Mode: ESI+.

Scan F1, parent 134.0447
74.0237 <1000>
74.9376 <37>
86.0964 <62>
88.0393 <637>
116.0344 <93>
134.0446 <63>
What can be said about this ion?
Ion formula C4H8NO4+; adduct and structure open. Likely class: Carboxylic acids and derivatives. tR 3.4 min.
Fragment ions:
- 134.0446 precursor
- 116.0344 C4H6NO3+ (loss of H2O)
- 88.0393 C3H6NO2+ (loss of CH2O2)
- 74.0237 C2H4NO2+ (loss of C2H4O2)

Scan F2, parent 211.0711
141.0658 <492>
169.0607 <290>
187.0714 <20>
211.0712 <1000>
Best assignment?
Ion formula C9H11N2O4+; adduct and structure open. tR 3.1 min.
Fragment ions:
- 211.0712 precursor
- 169.0607 C7H9N2O3+ (loss of C2H2O)
- 141.0658 C6H9N2O2+ (loss of C3H2O2)

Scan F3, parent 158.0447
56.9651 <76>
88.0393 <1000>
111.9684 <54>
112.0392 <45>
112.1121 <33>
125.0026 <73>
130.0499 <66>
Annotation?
Ion formula C6H8NO4+; adduct and structure open. Likely class: Carboxylic acids and derivatives. tR 3.2 min.
Fragment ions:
- 130.0499 C5H8NO3+ (loss of CO)
- 112.0392 C5H6NO2+ (loss of CH2O2)
- 88.0393 C3H6NO2+ (loss of C3H2O2)

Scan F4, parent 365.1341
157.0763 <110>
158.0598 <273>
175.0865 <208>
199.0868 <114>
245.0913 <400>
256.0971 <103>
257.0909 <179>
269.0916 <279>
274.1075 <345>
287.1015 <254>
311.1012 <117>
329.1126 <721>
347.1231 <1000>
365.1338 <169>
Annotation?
Likely formula C17H20N2O7 ([M+H]+, ion C17H21N2O7+). tR 3.2 min.
Fragment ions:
- 365.1338 precursor
- 347.1231 C17H19N2O6+ (loss of H2O)
- 329.1126 C17H17N2O5+ (loss of 2 H2O)
- 274.1075 C15H16NO4+ (loss of C2H5NO3)
- 269.0916 C15H13N2O3+ (loss of C2H8O4)
- 256.0971 C15H14NO3+ (loss of C2H7NO4)
- 245.0913 C13H13N2O3+ (loss of C4H8O4)
- 199.0868 C12H11N2O+ (loss of C5H10O6)
- 175.0865 C10H11N2O+ (loss of C7H10O6)
- 158.0598 C10H8NO+
- 157.0763 C10H9N2+

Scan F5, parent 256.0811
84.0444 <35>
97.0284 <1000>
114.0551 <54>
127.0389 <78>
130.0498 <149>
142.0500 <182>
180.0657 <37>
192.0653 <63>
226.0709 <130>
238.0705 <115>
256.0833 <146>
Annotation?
Ion formula C11H14NO6+; adduct and structure open. Likely class: Carboxylic acids and derivatives. tR 3.4 min.
Fragment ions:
- 256.0833 precursor
- 238.0705 C11H12NO5+ (loss of H2O)
- 226.0709 C10H12NO5+ (loss of CH2O)
- 192.0653 C10H10NO3+ (loss of CH2O2 + H2O)
- 142.0500 C6H8NO3+ (loss of C5H6O3)
- 130.0498 C5H8NO3+ (loss of C6H6O3)
- 127.0389 C6H7O3+ (loss of C5H7NO3)
- 114.0551 C5H8NO2+ (loss of C6H6O4)
- 97.0284 C5H5O2+ (loss of C6H9NO4)

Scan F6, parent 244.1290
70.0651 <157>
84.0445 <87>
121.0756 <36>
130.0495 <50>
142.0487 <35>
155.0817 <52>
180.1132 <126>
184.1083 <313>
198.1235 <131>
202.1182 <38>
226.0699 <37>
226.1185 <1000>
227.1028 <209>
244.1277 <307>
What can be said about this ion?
Ion formula C10H18N3O4+; adduct and structure open. Likely class: Carboxylic acids and derivatives. tR 3.4 min.
Fragment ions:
- 244.1277 precursor
- 227.1028 C10H15N2O4+ (loss of NH3)
- 226.1185 C10H16N3O3+ (loss of H2O)
- 198.1235 C9H16N3O2+ (loss of CH2O2)
- 184.1083 C8H14N3O2+ (loss of C2H4O2)
- 180.1132 C9H14N3O+ (loss of CH2O2 + H2O)
- 155.0817 C7H11N2O2+ (loss of C3H7NO2)
- 130.0495 C5H8NO3+ (loss of C5H10N2O)
- 84.0445 C4H6NO+ (loss of C6H12N2O3)
- 70.0651 C4H8N+ (loss of C6H10N2O4)

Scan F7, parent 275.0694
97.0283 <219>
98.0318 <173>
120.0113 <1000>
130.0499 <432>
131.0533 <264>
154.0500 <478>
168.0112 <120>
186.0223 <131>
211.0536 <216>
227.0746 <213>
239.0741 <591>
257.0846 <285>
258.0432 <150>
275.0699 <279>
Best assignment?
Ion formula C10H15N2O5S+; adduct and structure open. Likely class: Carboxylic acids and derivatives. tR 3.3 min.
Fragment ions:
- 275.0699 precursor
- 258.0432 C10H12NO5S+ (loss of NH3)
- 211.0536 C9H11N2O2S+ (loss of CH2O2 + H2O)
- 186.0223 C7H8NO3S+ (loss of C3H7NO2)
- 168.0112 C7H6NO2S+ (loss of C3H9NO3)
- 154.0500 C7H8NO3+ (loss of C3H7NO2S)
- 131.0533 C6H11OS+ (loss of C4H4N2O4)
- 130.0499 C5H8NO3+ (loss of C5H7NO2S)
- 120.0113 C3H6NO2S+ (loss of C7H9NO3)
- 97.0283 C5H5O2+ (loss of C5H10N2O3S)

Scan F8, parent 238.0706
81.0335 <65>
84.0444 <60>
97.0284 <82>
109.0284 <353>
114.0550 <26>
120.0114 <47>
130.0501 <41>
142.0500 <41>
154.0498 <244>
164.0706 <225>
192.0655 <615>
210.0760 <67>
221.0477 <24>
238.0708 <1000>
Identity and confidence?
Ion formula C11H12NO5+; adduct and structure open. Likely class: Carboxylic acids and derivatives. tR 3.4 min.
Ranked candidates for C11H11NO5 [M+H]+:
- 12% O=C(CN1C(=O)CCC1C(=O)O)c1ccco1
- 9% O=Cc1ccc(CN2C(=O)CCC2C(=O)O)o1 (in silico)
- 79% not listed
Fragment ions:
- 238.0708 precursor
- 210.0760 C10H12NO4+ (loss of CO)
- 192.0655 C10H10NO3+ (loss of CH2O2)
- 164.0706 C9H10NO2+ (loss of C2H2O3)
- 154.0498 C7H8NO3+ (loss of C4H4O2)
- 142.0500 C6H8NO3+ (loss of C5H4O2)
- 130.0501 C5H8NO3+ (loss of C6H4O2)
- 114.0550 C5H8NO2+ (loss of C6H4O3)
- 109.0284 C6H5O2+ (loss of C5H7NO3)
- 97.0284 C5H5O2+ (loss of C6H7NO3)
- 84.0444 C4H6NO+ (loss of C7H6O4)
- 81.0335 C5H5O+ (loss of C6H7NO4)

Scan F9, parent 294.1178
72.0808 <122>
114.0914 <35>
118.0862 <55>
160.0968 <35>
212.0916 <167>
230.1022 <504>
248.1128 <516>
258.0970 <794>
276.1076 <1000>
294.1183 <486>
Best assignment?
Likely formula C11H19NO8 ([M+H]+, ion C11H20NO8+). Likely class: Carboxylic acids and derivatives. tR 3.1 min.
Ranked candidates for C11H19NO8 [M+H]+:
- 22% CC(C)C(NC(=O)C1OC(O)C(O)C(O)C1O)C(=O)O (in silico)
- 78% not listed
Fragment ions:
- 294.1183 precursor
- 276.1076 C11H18NO7+ (loss of H2O)
- 258.0970 C11H16NO6+ (loss of 2 H2O)
- 248.1128 C10H18NO6+ (loss of CH2O2)
- 230.1022 C10H16NO5+ (loss of CH2O2 + H2O)
- 212.0916 C10H14NO4+ (loss of CH6O4)
- 118.0862 C5H12NO2+ (loss of C6H8O6)
- 72.0808 C4H10N+

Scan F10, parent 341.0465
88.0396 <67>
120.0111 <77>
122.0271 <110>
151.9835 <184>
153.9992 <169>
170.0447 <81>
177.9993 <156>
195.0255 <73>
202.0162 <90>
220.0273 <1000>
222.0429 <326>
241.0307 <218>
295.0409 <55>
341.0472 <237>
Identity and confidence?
Likely formula C10H16N2O7S2 ([M+H]+, ion C10H17N2O7S2+). Likely class: Carboxylic acids and derivatives. tR 3.0 min.
Ranked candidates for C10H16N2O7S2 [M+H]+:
- 20% NC(CSSCC(NC(=O)CCC(=O)O)C(=O)O)C(=O)O (in silico)
- 80% not listed
Fragment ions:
- 341.0472 precursor
- 295.0409 C9H15N2O5S2+ (loss of CH2O2)
- 241.0307 C6H13N2O4S2+ (loss of C4H4O3)
- 222.0429 C7H12NO5S+ (loss of C3H5NO2S)
- 220.0273 C7H10NO5S+ (loss of C3H7NO2S)
- 202.0162 C7H8NO4S+ (loss of C3H9NO3S)
- 177.9993 C5H8NO2S2+ (loss of C5H9NO5)
- 170.0447 C7H8NO4+ (loss of C3H9NO3S2)
- 153.9992 C3H8NO2S2+ (loss of C7H9NO5)
- 122.0271 C3H8NO2S+
- 120.0111 C3H6NO2S+
- 88.0396 C3H6NO2+

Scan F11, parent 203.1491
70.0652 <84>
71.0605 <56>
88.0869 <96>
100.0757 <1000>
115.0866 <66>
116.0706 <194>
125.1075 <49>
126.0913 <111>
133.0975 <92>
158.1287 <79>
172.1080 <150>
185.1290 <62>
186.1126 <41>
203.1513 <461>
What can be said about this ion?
Likely formula C8H18N4O2 ([M+H]+, ion C8H19N4O2+). Likely class: Carboxylic acids and derivatives. tR 3.3 min.
Ranked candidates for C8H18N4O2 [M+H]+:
- 40% Symmetric dimethylarginine, CN=C(NC)NCCCC(N)C(=O)O
- 60% not listed
Fragment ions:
- 203.1513 precursor
- 172.1080 C7H14N3O2+ (loss of CH5N)
- 158.1287 C7H16N3O+ (loss of CH3NO)
- 133.0975 C5H13N2O2+ (loss of C3H6N2)
- 126.0913 C7H12NO+ (loss of CH7N3O)
- 125.1075 C7H13N2+ (loss of CH6N2O2)
- 116.0706 C5H10NO2+ (loss of C3H9N3)
- 115.0866 C5H11N2O+ (loss of C3H8N2O)
- 100.0757 C5H10NO+ (loss of C3H9N3O)
- 88.0869 C3H10N3+ (loss of C5H9NO2)
- 71.0605 C3H7N2+ (loss of C5H12N2O2)
- 70.0652 C4H8N+ (loss of C4H11N3O2)

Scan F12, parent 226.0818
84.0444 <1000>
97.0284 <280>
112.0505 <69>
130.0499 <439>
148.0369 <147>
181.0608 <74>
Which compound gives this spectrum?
Ion formula probably C9H12N3O4+. tR 3.1 min.
Ranked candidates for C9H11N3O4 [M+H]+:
- 22% Ancitabine, N=c1ccn2c(n1)OC1C(O)C(CO)OC12
- 78% not listed
Fragment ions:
- 181.0608 C8H9N2O3+ (loss of CH3NO)
- 130.0499 C5H8NO3+ (loss of C4H4N2O)
- 112.0505 C4H6N3O+ (loss of C5H6O3)
- 97.0284 C5H5O2+ (loss of C4H7N3O2)
- 84.0444 C4H6NO+ (loss of C5H6N2O3)

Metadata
Source: Homo sapiens
Preparation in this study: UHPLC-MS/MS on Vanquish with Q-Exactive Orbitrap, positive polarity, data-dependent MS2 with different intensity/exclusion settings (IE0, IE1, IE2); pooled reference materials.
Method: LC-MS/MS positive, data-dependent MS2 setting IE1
Material: meconium
Project: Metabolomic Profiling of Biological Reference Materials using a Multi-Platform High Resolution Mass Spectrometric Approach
